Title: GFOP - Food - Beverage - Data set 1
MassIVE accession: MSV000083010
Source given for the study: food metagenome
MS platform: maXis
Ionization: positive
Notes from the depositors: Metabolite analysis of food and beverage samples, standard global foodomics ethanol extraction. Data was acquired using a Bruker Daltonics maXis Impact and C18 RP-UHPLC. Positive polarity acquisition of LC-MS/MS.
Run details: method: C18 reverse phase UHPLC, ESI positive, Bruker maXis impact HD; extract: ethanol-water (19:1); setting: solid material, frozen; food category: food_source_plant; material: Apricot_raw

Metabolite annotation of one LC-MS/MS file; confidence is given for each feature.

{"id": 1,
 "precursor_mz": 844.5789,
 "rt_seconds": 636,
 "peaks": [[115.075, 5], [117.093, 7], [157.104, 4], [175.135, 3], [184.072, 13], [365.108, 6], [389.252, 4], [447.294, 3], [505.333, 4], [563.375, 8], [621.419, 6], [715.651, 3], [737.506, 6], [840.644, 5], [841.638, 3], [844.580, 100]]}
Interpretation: No annotation.

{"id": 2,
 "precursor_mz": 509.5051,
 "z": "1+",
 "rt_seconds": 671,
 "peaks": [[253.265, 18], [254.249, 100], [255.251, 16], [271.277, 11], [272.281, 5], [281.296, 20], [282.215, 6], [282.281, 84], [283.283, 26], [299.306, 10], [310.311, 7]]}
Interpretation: C32H65N2O2+; most likely C32H64N2O2 as [M+H]+. No structure assigned. (p = 0.94).
Chance of each structure for C32H64N2O2 [M+H]+: N-[2-(tetradecanoylamino)ethyl]hexadecanamide, CCCCCCCCCCCCCCCC(=O)NCCNC(=O)CCCCCCCCCCCCC 0.50; none of these 0.50
Peak formulas, by exact mass: 253.265 C16H33N2+; 254.249 C16H32NO+; 281.296 C18H37N2+; 282.281 C18H36NO+; 299.306 C18H39N2O+; 310.311 C20H40NO+

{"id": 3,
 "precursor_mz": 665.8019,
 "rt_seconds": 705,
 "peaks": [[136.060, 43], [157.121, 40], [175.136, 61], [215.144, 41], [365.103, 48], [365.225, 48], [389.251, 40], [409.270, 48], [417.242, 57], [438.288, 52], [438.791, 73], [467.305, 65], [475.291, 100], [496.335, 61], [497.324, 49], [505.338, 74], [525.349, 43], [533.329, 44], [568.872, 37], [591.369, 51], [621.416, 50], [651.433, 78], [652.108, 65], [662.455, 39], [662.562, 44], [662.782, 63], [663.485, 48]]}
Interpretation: Unknown.

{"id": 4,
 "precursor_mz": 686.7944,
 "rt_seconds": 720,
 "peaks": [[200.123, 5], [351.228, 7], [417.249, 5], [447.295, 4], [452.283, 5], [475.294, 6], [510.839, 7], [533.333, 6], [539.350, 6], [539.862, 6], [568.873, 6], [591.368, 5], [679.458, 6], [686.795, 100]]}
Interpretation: Unassigned.

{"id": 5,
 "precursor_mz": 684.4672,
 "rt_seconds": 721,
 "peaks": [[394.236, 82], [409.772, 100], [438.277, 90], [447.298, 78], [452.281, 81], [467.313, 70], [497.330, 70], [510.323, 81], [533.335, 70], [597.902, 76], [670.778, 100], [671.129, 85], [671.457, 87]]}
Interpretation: No confident match or formula.

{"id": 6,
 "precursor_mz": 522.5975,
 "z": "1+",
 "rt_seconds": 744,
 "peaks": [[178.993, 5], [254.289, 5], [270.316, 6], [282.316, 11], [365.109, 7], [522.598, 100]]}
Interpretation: The ion is C36H76N+. Class: Organonitrogen compounds. (p = 0.99).
Peak formulas, by exact mass: 270.316 C18H40N+; 282.316 C19H40N+; 522.598 C36H76N+ precursor
